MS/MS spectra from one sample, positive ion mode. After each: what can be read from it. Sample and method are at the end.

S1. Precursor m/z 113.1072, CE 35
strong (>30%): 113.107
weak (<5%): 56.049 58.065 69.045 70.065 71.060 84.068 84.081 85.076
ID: C6H12N2, seen as [M+H]+. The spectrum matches 1,4-Diazabicyclo[2.2.2]octane, C1CN2CCN1CC2 (MSI level 2). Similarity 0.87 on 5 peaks. tR 6.6 min.
Fragment ions: m/z 113.107 C6H13N2+ (precursor); m/z 84.081 C5H10N+ loss of CH3N; m/z 70.065 C4H8N+ loss of C2H5N; m/z 58.065 C3H8N+ loss of C3H5N; m/z 56.049 C3H6N+ loss of C3H7N

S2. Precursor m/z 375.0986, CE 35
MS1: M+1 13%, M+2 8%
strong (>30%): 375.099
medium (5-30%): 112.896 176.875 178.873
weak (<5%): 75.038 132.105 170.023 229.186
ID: No annotation. tR 6.6 min.

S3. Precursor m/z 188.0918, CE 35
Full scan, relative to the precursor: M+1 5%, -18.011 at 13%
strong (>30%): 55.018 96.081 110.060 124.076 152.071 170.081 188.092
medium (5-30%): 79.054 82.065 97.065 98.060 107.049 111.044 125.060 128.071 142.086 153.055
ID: Ion C8H14NO4+, likely [M+H]+ of C8H13NO4; structure open. tR 6.6 min.
Fragment ions: m/z 188.092 C8H14NO4+ (precursor); m/z 170.081 C8H12NO3+ loss of H2O; m/z 153.055 C8H9O3+ loss of H2O + NH3; m/z 152.071 C8H10NO2+ loss of 2 H2O; m/z 142.086 C7H12NO2+ loss of CH2O2; m/z 128.071 C6H10NO2+ loss of C2H4O2; m/z 125.060 C7H9O2+ loss of CH5NO2; m/z 124.076 C7H10NO+ loss of CH2O2 + H2O; m/z 111.044 C6H7O2+ loss of C2H7NO2; m/z 110.060 C6H8NO+ loss of C2H6O3; m/z 107.049 C7H7O+ loss of CH7NO3; m/z 98.060 C5H8NO+ loss of C3H6O3; m/z 97.065 C6H9O+ loss of C2H5NO3; m/z 96.081 C6H10N+ loss of C2H4O4; m/z 82.065 C5H8N+ loss of C3H6O4; m/z 79.054 C6H7+ loss of C2H7NO4; m/z 55.018 C3H3O+ loss of C5H11NO3
Ranked candidates for C8H13NO4 [M+H]+: N=C(CCCC(=O)O)CCC(=O)O (in silico) 11%; other 89%

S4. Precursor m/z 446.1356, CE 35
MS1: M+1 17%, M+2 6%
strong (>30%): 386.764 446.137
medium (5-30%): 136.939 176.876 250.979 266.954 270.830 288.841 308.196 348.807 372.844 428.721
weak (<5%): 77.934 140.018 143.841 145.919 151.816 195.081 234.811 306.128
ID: Not annotated. tR 6.6 min.

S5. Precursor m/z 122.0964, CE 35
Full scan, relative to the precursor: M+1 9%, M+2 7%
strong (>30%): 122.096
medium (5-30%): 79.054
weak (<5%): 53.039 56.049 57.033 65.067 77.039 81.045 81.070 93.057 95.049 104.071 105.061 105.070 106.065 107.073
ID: Ion C8H12N+, likely [M+H]+ of C8H11N; structure open. tR 6.6 min.
Fragment ions: m/z 122.096 C8H12N+ (precursor); m/z 107.073 C7H9N+•; m/z 106.065 C7H8N+ loss of CH4; m/z 105.070 C8H9+ loss of NH3; m/z 81.070 C6H9+ loss of C2H3N; m/z 79.054 C6H7+ loss of C2H5N; m/z 77.039 C6H5+ loss of C2H7N; m/z 56.049 C3H6N+ loss of C5H6; m/z 53.039 C4H5+ loss of C4H7N
Ranked candidates for C8H11N [M+H]+: 2,4,6-Trimethylpyridine, Cc1cc(C)nc(C)c1 41%; 2,3,6-trimethylpyridine, Cc1ccc(C)c(C)n1 6%; other 53%

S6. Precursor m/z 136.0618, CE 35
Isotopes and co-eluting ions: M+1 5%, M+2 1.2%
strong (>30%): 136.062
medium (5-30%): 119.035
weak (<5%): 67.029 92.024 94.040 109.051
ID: Adenine, C5H5N5, [M+H]+, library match (level 2). SMILES Nc1ncnc2[nH]cnc12. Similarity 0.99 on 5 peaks. tR 6.6 min.
Fragment ions: m/z 136.062 C5H6N5+ (precursor); m/z 119.035 C5H3N4+ loss of NH3; m/z 109.051 C4H5N4+ loss of HCN; m/z 94.040 C4H4N3+ loss of CH2N2; m/z 92.024 C4H2N3+ loss of CH4N2; m/z 67.029 C3H3N2+ loss of C2H3N3

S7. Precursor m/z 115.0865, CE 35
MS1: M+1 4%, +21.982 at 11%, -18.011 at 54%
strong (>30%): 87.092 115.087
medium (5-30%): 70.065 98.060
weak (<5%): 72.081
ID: Ion C5H11N2O+, likely [M+H]+ of C5H10N2O; structure open. tR 6.6 min.
Fragment ions: m/z 115.087 C5H11N2O+ (precursor); m/z 98.060 C5H8NO+ loss of NH3; m/z 87.092 C4H11N2+ loss of CO; m/z 72.081 C4H10N+ loss of HNCO; m/z 70.065 C4H8N+ loss of CH3NO
Ranked candidates for C5H10N2O [M+H]+: 1-piperazinecarboxaldehyde, O=CN1CCNCC1 24%; other 76%

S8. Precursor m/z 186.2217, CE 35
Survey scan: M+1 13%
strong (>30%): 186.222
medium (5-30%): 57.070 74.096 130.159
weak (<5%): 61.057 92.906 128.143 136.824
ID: Composition C12H28N+; not identified further. Class: Organonitrogen compounds. tR 6.6 min.
Fragment ions: m/z 186.222 C12H28N+ (precursor); m/z 130.159 C8H20N+ loss of C4H8; m/z 128.143 C8H18N+ loss of C4H10; m/z 74.096 C4H12N+ loss of C8H16; m/z 57.070 C4H9+ loss of C8H19N

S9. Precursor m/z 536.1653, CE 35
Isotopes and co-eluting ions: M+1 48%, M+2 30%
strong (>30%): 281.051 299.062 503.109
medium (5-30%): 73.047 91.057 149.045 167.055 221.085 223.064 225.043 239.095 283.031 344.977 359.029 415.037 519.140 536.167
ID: No annotation. tR 6.6 min.

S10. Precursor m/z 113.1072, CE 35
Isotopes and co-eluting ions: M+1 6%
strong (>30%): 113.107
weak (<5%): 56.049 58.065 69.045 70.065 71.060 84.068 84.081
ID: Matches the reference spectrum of 1,4-Diazabicyclo[2.2.2]octane. Formula C6H12N2, ion [M+H]+, structure C1CN2CCN1CC2. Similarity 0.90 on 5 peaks. tR 6.7 min.
Fragment ions: m/z 113.107 C6H13N2+ (precursor); m/z 84.081 C5H10N+ loss of CH3N; m/z 70.065 C4H8N+ loss of C2H5N; m/z 58.065 C3H8N+ loss of C3H5N; m/z 56.049 C3H6N+ loss of C3H7N

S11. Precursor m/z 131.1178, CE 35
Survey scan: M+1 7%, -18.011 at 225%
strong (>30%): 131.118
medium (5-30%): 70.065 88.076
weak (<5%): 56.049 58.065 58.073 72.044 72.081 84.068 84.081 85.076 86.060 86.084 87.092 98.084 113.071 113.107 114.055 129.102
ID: C6H14N2O, [M+H]+: 1-Piperazineethanol or an isomer (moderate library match). C(CO)N1CCNCC1. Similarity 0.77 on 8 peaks. tR 6.7 min.
Fragment ions: m/z 131.118 C6H15N2O+ (precursor); m/z 113.107 C6H13N2+ loss of H2O; m/z 88.076 C4H10NO+ loss of C2H5N; m/z 84.081 C5H10N+ loss of CH5NO; m/z 70.065 C4H8N+ loss of C2H7NO; m/z 58.065 C3H8N+ loss of C3H7NO; m/z 56.049 C3H6N+ loss of C3H9NO

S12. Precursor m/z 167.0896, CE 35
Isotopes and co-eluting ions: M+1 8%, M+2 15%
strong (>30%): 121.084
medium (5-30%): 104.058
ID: Unassigned. tR 6.7 min.

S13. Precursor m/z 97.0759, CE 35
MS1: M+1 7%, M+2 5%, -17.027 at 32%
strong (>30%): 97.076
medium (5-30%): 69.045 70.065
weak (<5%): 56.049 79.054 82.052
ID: Composition C5H9N2+; not identified further. tR 6.7 min.
Fragment ions: m/z 97.076 C5H9N2+ (precursor); m/z 70.065 C4H8N+ loss of HCN; m/z 69.045 C3H5N2+ loss of C2H4; m/z 56.049 C3H6N+ loss of C2H3N

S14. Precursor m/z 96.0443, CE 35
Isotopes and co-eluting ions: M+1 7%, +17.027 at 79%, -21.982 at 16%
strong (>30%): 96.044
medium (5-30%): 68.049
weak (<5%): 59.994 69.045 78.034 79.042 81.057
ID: Ion C5H6NO+, likely [M+H]+ of C5H5NO; structure open. tR 6.7 min.
Fragment ions: m/z 96.044 C5H6NO+ (precursor); m/z 79.042 C5H5N+•; m/z 78.034 C5H4N+ loss of H2O; m/z 68.049 C4H6N+ loss of CO
Ranked candidates for C5H5NO [M+H]+: 3-hydroxypyridine, Oc1cccnc1 30%; 2-Pyridone, O=c1cccc[nH]1 11%; 4-Pyridinol, O=c1cc[nH]cc1 10%; other 49%

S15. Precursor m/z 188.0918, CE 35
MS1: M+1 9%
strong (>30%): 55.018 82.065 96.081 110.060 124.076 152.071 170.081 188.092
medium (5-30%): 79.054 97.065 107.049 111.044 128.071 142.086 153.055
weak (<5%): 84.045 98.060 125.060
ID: Ion C8H14NO4+, likely [M+H]+ of C8H13NO4; structure open. tR 6.7 min.
Fragment ions: m/z 188.092 C8H14NO4+ (precursor); m/z 170.081 C8H12NO3+ loss of H2O; m/z 153.055 C8H9O3+ loss of H2O + NH3; m/z 152.071 C8H10NO2+ loss of 2 H2O; m/z 142.086 C7H12NO2+ loss of CH2O2; m/z 128.071 C6H10NO2+ loss of C2H4O2; m/z 125.060 C7H9O2+ loss of CH5NO2; m/z 124.076 C7H10NO+ loss of CH2O2 + H2O; m/z 111.044 C6H7O2+ loss of C2H7NO2; m/z 110.060 C6H8NO+ loss of C2H6O3; m/z 107.049 C7H7O+ loss of CH7NO3; m/z 98.060 C5H8NO+ loss of C3H6O3; m/z 97.065 C6H9O+ loss of C2H5NO3; m/z 96.081 C6H10N+ loss of C2H4O4; m/z 84.045 C4H6NO+ loss of C4H8O3; m/z 82.065 C5H8N+ loss of C3H6O4; m/z 79.054 C6H7+ loss of C2H7NO4; m/z 55.018 C3H3O+ loss of C5H11NO3
Ranked candidates for C8H13NO4 [M+H]+: N=C(CCCC(=O)O)CCC(=O)O (in silico) 11%; other 89%

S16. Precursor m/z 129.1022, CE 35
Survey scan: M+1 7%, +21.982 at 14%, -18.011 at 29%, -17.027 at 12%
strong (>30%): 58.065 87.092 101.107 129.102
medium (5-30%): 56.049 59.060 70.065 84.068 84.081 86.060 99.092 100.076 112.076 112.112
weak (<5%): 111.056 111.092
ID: Ion C6H13N2O+, likely [M+H]+ of C6H12N2O; structure open. tR 6.7 min.
Fragment ions: m/z 129.102 C6H13N2O+ (precursor); m/z 112.076 C6H10NO+ loss of NH3; m/z 111.092 C6H11N2+ loss of H2O; m/z 101.107 C5H13N2+ loss of CO; m/z 100.076 C5H10NO+ loss of CH3N; m/z 99.092 C5H11N2+ loss of CH2O; m/z 87.092 C4H11N2+ loss of C2H2O; m/z 86.060 C4H8NO+ loss of C2H5N; m/z 84.081 C5H10N+ loss of CH3NO; m/z 70.065 C4H8N+ loss of C2H5NO; m/z 59.060 C2H7N2+ loss of C4H6O; m/z 58.065 C3H8N+ loss of C3H5NO; m/z 56.049 C3H6N+ loss of C3H7NO
Ranked candidates for C6H12N2O [M+H]+: 4-methylpiperazine-1-carbaldehyde, CN1CCN(C=O)CC1 35%; 1-Acetylpiperazine, CC(=O)N1CCNCC1 4%; other 61%

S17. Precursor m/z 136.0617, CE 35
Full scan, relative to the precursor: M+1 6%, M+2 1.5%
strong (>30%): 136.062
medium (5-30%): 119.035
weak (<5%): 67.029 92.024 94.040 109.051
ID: Neutral formula C5H5N5 ([M+H]+); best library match Adenine, SMILES Nc1ncnc2[nH]cnc12. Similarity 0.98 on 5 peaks. tR 6.7 min.
Fragment ions: m/z 136.062 C5H6N5+ (precursor); m/z 119.035 C5H3N4+ loss of NH3; m/z 109.051 C4H5N4+ loss of HCN; m/z 94.040 C4H4N3+ loss of CH2N2; m/z 92.024 C4H2N3+ loss of CH4N2; m/z 67.029 C3H3N2+ loss of C2H3N3

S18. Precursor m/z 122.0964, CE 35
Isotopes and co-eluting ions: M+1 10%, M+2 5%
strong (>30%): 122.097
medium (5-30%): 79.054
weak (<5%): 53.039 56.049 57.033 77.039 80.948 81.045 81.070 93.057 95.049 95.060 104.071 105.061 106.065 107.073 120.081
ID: Ion C8H12N+, likely [M+H]+ of C8H11N; structure open. tR 6.7 min.
Fragment ions: m/z 122.097 C8H12N+ (precursor); m/z 107.073 C7H9N+•; m/z 106.065 C7H8N+ loss of CH4; m/z 81.070 C6H9+ loss of C2H3N; m/z 79.054 C6H7+ loss of C2H5N; m/z 77.039 C6H5+ loss of C2H7N; m/z 56.049 C3H6N+ loss of C5H6; m/z 53.039 C4H5+ loss of C4H7N
Ranked candidates for C8H11N [M+H]+: 2,4,6-Trimethylpyridine, Cc1cc(C)nc(C)c1 40%; 2,3,6-trimethylpyridine, Cc1ccc(C)c(C)n1 6%; other 54%

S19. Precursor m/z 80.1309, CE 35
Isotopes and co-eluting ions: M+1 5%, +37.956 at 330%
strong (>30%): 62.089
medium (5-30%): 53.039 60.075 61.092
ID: Not annotated. tR 6.7 min.

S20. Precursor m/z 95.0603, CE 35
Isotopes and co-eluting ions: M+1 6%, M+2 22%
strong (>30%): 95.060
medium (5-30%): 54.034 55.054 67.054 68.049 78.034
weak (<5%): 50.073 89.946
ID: Composition C5H7N2+; not identified further. Possibly formed in the source. tR 6.7 min.
Fragment ions: m/z 95.060 C5H7N2+ (precursor); m/z 78.034 C5H4N+ loss of NH3; m/z 68.049 C4H6N+ loss of HCN; m/z 55.054 C4H7+ loss of CN2; m/z 54.034 C3H4N+ loss of C2H3N

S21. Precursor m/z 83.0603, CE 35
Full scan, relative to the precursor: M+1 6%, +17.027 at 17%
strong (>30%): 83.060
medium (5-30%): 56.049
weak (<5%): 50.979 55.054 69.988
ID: Composition C4H7N2+; not identified further. Possibly formed in the source. tR 6.7 min.
Fragment ions: m/z 83.060 C4H7N2+ (precursor); m/z 56.049 C3H6N+ loss of HCN

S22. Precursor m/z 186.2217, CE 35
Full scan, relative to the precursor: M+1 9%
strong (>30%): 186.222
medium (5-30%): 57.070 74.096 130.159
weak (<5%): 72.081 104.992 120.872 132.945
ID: Composition C12H28N+; not identified further. tR 6.7 min.
Fragment ions: m/z 186.222 C12H28N+ (precursor); m/z 130.159 C8H20N+ loss of C4H8; m/z 74.096 C4H12N+ loss of C8H16; m/z 72.081 C4H10N+ loss of C8H18; m/z 57.070 C4H9+ loss of C8H19N

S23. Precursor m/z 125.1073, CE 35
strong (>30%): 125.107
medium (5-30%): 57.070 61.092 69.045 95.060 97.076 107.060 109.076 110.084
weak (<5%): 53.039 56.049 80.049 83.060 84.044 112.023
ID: Composition C7H13N2+; not identified further. tR 6.7 min.
Fragment ions: m/z 125.107 C7H13N2+ (precursor); m/z 109.076 C6H9N2+ loss of CH4; m/z 97.076 C5H9N2+ loss of C2H4; m/z 95.060 C5H7N2+ loss of C2H6; m/z 83.060 C4H7N2+ loss of C3H6; m/z 80.049 C5H6N+ loss of C2H7N; m/z 69.045 C3H5N2+ loss of C4H8; m/z 57.070 C4H9+ loss of C3H4N2; m/z 56.049 C3H6N+ loss of C4H7N; m/z 53.039 C4H5+ loss of C3H8N2

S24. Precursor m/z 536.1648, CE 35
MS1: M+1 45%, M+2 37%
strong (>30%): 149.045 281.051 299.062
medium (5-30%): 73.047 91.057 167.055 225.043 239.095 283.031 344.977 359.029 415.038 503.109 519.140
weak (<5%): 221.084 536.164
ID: Not annotated. tR 6.7 min.

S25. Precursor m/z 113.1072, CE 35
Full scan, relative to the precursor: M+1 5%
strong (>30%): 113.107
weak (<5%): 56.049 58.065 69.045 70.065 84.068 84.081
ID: C6H12N2, seen as [M+H]+. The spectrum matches 1,4-Diazabicyclo[2.2.2]octane, C1CN2CCN1CC2 (MSI level 2). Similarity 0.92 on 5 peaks. tR 6.7 min.
Fragment ions: m/z 113.107 C6H13N2+ (precursor); m/z 84.081 C5H10N+ loss of CH3N; m/z 70.065 C4H8N+ loss of C2H5N; m/z 58.065 C3H8N+ loss of C3H5N; m/z 56.049 C3H6N+ loss of C3H7N

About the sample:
Species: Homo sapiens
Mass spectrometer: Thermo Orbitrap Fusion Lumos Tribrid
Study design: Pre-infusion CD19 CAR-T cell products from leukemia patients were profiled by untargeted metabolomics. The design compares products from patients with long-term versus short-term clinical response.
Sample: method: HILIC positive mode; clinical group: leukemia; material: pre-infusion CD19 CAR-T cells; outcome: Short term responders; sample source: CAR-T cells
Data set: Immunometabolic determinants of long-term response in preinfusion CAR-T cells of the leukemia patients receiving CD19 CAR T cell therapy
